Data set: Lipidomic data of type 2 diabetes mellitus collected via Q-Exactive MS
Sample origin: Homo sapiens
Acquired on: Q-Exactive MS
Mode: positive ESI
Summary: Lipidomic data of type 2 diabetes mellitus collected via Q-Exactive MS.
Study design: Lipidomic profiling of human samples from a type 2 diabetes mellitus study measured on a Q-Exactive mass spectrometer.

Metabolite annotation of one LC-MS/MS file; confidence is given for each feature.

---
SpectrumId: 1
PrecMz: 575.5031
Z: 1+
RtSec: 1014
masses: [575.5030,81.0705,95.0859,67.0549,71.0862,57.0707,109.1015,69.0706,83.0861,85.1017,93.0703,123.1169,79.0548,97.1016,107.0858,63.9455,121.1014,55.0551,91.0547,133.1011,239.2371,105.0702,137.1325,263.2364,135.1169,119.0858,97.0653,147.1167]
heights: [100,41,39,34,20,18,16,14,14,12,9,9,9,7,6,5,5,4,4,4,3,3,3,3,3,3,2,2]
Ion formula C37H67O4+; adduct and structure open. Estimated probability 1.00.
Annotated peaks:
m/z 575.5030 precursor
m/z 239.2371 C16H31O+
m/z 147.1167 C11H15+
m/z 137.1325 C10H17+
m/z 135.1169 C10H15+
m/z 133.1011 C10H13+
m/z 123.1169 C9H15+
m/z 121.1014 C9H13+
m/z 119.0858 C9H11+
m/z 109.1015 C8H13+
m/z 107.0858 C8H11+
m/z 105.0702 C8H9+
m/z 97.1016 C7H13+
m/z 97.0653 C6H9O+
m/z 95.0859 C7H11+
m/z 93.0703 C7H9+
m/z 91.0547 C7H7+
m/z 85.1017 C6H13+
m/z 83.0861 C6H11+
m/z 81.0705 C6H9+
m/z 79.0548 C6H7+
m/z 71.0862 C5H11+
m/z 69.0706 C5H9+
m/z 67.0549 C5H7+
m/z 57.0707 C4H9+
m/z 55.0551 C4H7+

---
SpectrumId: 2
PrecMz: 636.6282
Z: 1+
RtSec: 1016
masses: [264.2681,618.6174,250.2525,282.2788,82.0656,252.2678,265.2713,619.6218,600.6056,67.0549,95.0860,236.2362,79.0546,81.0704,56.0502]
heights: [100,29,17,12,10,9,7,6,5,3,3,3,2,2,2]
Level 3: Cer 18:1;O2/23:0 | C41H81NO3 | [M+H]+.
Annotated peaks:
m/z 82.0656 C5H8N+

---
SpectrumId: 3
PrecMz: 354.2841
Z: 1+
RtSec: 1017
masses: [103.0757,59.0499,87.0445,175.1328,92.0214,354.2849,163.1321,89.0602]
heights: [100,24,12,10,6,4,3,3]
C17H40NO6+; most likely C17H36O6 as [M+NH4]+. No structure assigned. Estimated probability 0.95.
Annotated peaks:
m/z 354.2849 precursor
m/z 175.1328 C9H19O3+ (C8H21NO3 lost)
m/z 103.0757 C5H11O2+
m/z 87.0445 C4H7O2+
m/z 59.0499 C3H7O+
Candidates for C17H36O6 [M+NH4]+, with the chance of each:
CCCCOCCOCCOCOCCOCCOCCCC, p=42%
none of these, p=58%

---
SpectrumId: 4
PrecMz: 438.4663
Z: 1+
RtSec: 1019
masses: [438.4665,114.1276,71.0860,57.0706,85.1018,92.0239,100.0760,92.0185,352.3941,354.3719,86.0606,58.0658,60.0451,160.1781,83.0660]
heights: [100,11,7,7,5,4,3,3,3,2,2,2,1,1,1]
Ion C29H60NO+; neutral C29H59NO, RDBE 1; structure open.
Annotated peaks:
m/z 438.4665 precursor
m/z 352.3941 C24H50N+ (C5H10O lost)
m/z 114.1276 C7H16N+
m/z 100.0760 C5H10NO+
m/z 86.0606 C4H8NO+
m/z 85.1018 C6H13+
m/z 71.0860 C5H11+
m/z 60.0451 C2H6NO+
m/z 58.0658 C3H8N+
m/z 57.0706 C4H9+

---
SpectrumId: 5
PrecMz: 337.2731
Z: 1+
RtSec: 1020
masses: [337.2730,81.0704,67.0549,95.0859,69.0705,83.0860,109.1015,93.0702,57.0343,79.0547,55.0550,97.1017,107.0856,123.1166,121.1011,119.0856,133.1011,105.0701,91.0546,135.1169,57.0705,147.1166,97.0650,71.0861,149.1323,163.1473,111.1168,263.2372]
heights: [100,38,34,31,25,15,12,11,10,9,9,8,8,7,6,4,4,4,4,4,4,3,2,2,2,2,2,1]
Lipid MG 18:2 (C21H38O4, [M+H-H2O]+); chains and positions are not fixed. Estimated probability 0.91.
Annotated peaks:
m/z 337.2730 precursor
m/z 149.1323 C11H17+ (C10H20O3 lost)
m/z 147.1166 C11H15+ (C10H22O3 lost)
m/z 135.1169 C10H15+
m/z 133.1011 C10H13+
m/z 123.1166 C9H15+
m/z 121.1011 C9H13+
m/z 119.0856 C9H11+
m/z 111.1168 C8H15+
m/z 109.1015 C8H13+
m/z 107.0856 C8H11+
m/z 105.0701 C8H9+
m/z 97.1017 C7H13+
m/z 97.0650 C6H9O+
m/z 95.0859 C7H11+
m/z 93.0702 C7H9+
m/z 91.0546 C7H7+
m/z 83.0860 C6H11+
m/z 81.0704 C6H9+
m/z 79.0547 C6H7+
m/z 71.0861 C5H11+
m/z 69.0705 C5H9+
m/z 67.0549 C5H7+
m/z 57.0705 C4H9+
m/z 57.0343 C3H5O+
m/z 55.0550 C4H7+

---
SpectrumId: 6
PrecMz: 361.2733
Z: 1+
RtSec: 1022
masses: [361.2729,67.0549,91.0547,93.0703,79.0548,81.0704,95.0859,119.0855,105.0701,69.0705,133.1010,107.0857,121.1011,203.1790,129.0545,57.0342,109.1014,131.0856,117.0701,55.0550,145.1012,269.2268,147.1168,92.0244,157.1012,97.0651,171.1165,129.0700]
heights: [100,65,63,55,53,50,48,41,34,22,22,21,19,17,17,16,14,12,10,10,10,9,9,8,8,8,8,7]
Ion formula C23H37O3+; adduct and structure open. Estimated probability 1.00.
Annotated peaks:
m/z 361.2729 precursor
m/z 269.2268 C20H29+ (C3H8O3 lost)
m/z 203.1790 C15H23+ (C8H14O3 lost)
m/z 171.1165 C13H15+ (C10H22O3 lost)
m/z 157.1012 C12H13+
m/z 147.1168 C11H15+
m/z 145.1012 C11H13+
m/z 133.1010 C10H13+
m/z 131.0856 C10H11+
m/z 129.0700 C10H9+
m/z 129.0545 C6H9O3+
m/z 121.1011 C9H13+
m/z 119.0855 C9H11+
m/z 117.0701 C9H9+
m/z 109.1014 C8H13+
m/z 107.0857 C8H11+
m/z 105.0701 C8H9+
m/z 97.0651 C6H9O+
m/z 95.0859 C7H11+
m/z 93.0703 C7H9+
m/z 91.0547 C7H7+
m/z 81.0704 C6H9+
m/z 79.0548 C6H7+
m/z 69.0705 C5H9+
m/z 67.0549 C5H7+
m/z 57.0342 C3H5O+
m/z 55.0550 C4H7+

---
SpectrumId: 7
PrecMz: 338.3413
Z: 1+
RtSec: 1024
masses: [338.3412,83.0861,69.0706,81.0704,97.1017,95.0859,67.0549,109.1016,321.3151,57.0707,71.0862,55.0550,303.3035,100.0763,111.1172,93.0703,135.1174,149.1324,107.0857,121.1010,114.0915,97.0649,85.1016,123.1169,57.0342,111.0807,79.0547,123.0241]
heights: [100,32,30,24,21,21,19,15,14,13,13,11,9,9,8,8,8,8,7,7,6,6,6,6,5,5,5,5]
Lipid FA 22:1 amide (C22H43NO, [M+H]+), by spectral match. The chain is known only by its carbons and double bonds.
Annotated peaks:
m/z 338.3412 precursor
m/z 321.3151 C22H41O+ (NH3 lost)
m/z 149.1324 C11H17+ (C11H27NO lost)
m/z 135.1174 C10H15+
m/z 123.1169 C9H15+
m/z 121.1010 C9H13+
m/z 114.0915 C6H12NO+
m/z 111.1172 C8H15+
m/z 111.0807 C7H11O+
m/z 109.1016 C8H13+
m/z 107.0857 C8H11+
m/z 100.0763 C5H10NO+
m/z 97.1017 C7H13+
m/z 97.0649 C6H9O+
m/z 95.0859 C7H11+
m/z 93.0703 C7H9+
m/z 85.1016 C6H13+
m/z 83.0861 C6H11+
m/z 81.0704 C6H9+
m/z 79.0547 C6H7+
m/z 71.0862 C5H11+
m/z 69.0706 C5H9+
m/z 67.0549 C5H7+
m/z 57.0707 C4H9+
m/z 55.0550 C4H7+

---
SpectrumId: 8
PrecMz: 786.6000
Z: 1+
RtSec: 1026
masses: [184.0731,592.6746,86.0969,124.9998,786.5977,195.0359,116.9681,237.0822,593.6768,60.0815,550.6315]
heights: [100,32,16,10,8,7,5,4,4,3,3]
Fragments are those of a phosphatidylcholine. Mass fits PC 36:2, C44H84NO8P, as [M+H]+.
Annotated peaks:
m/z 786.5977 precursor
m/z 184.0731 C5H15NO4P+
m/z 124.9998 C2H6O4P+
m/z 86.0969 C5H12N+

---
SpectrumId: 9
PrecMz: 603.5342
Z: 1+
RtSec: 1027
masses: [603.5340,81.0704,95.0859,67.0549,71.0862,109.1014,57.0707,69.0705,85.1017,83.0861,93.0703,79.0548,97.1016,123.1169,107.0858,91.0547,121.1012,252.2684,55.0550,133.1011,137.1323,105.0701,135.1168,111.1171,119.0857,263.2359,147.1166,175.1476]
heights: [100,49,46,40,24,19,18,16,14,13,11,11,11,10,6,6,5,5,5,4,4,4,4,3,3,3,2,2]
C39H71O4+; most likely C39H72O5 as [M+H-H2O]+. No structure assigned. Class: Glycerolipids. Estimated probability 0.93.
Annotated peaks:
m/z 603.5340 precursor
m/z 147.1166 C11H15+
m/z 137.1323 C10H17+
m/z 135.1168 C10H15+
m/z 133.1011 C10H13+
m/z 123.1169 C9H15+
m/z 121.1012 C9H13+
m/z 119.0857 C9H11+
m/z 111.1171 C8H15+
m/z 109.1014 C8H13+
m/z 107.0858 C8H11+
m/z 105.0701 C8H9+
m/z 97.1016 C7H13+
m/z 95.0859 C7H11+
m/z 93.0703 C7H9+
m/z 91.0547 C7H7+
m/z 85.1017 C6H13+
m/z 83.0861 C6H11+
m/z 81.0704 C6H9+
m/z 79.0548 C6H7+
m/z 71.0862 C5H11+
m/z 69.0705 C5H9+
m/z 67.0549 C5H7+
m/z 57.0707 C4H9+
m/z 55.0550 C4H7+

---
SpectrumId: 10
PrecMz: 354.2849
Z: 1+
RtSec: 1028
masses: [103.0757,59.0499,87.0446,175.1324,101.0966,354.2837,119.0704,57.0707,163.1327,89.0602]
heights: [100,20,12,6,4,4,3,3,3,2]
C17H40NO6+; most likely C17H36O6 as [M+NH4]+. No structure assigned. Estimated probability 0.95.
Annotated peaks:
m/z 354.2837 precursor
m/z 175.1324 C9H19O3+ (C8H21NO3 lost)
m/z 103.0757 C5H11O2+
m/z 87.0446 C4H7O2+
m/z 59.0499 C3H7O+
Candidates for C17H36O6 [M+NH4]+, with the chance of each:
CCCCOCCOCCOCOCCOCCOCCCC, p=42%
none of these, p=58%

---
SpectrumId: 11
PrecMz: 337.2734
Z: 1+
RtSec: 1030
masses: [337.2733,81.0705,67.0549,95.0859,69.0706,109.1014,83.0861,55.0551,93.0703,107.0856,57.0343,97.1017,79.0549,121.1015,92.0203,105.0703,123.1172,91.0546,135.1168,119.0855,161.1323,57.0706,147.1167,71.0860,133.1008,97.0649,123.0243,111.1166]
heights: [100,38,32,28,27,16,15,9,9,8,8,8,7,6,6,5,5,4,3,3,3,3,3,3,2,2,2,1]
Lipid MG 18:2 (C21H38O4, [M+H-H2O]+); chains and positions are not fixed. Estimated probability 0.91.
Annotated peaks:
m/z 337.2733 precursor
m/z 161.1323 C12H17+ (C9H20O3 lost)
m/z 147.1167 C11H15+ (C10H22O3 lost)
m/z 135.1168 C10H15+
m/z 133.1008 C10H13+
m/z 123.1172 C9H15+
m/z 121.1015 C9H13+
m/z 119.0855 C9H11+
m/z 109.1014 C8H13+
m/z 107.0856 C8H11+
m/z 105.0703 C8H9+
m/z 97.1017 C7H13+
m/z 97.0649 C6H9O+
m/z 95.0859 C7H11+
m/z 93.0703 C7H9+
m/z 91.0546 C7H7+
m/z 83.0861 C6H11+
m/z 81.0705 C6H9+
m/z 79.0549 C6H7+
m/z 71.0860 C5H11+
m/z 69.0706 C5H9+
m/z 67.0549 C5H7+
m/z 57.0706 C4H9+
m/z 57.0343 C3H5O+
m/z 55.0551 C4H7+

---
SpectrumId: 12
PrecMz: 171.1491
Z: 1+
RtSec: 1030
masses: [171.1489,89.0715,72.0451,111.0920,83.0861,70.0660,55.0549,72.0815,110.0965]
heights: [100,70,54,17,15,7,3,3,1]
C9H19N2O+; most likely C9H18N2O as [M+H]+. No structure assigned. Estimated probability 0.92.
Annotated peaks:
m/z 171.1489 precursor
m/z 111.0920 C6H11N2+ (C3H8O lost)
m/z 89.0715 C3H9N2O+ (C6H10 lost)
m/z 83.0861 C6H11+ (C3H8N2O lost)
m/z 72.0815 C4H10N+ (C5H9NO lost)
m/z 72.0451 C3H6NO+ (C6H13N lost)
m/z 70.0660 C4H8N+ (C5H11NO lost)
m/z 55.0549 C4H7+ (C5H12N2O lost)
Candidates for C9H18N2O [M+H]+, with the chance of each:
3-Cyclohexyl-1,1-dimethylurea, CN(C)C(=O)NC1CCCCC1, p=28%
none of these, p=72%
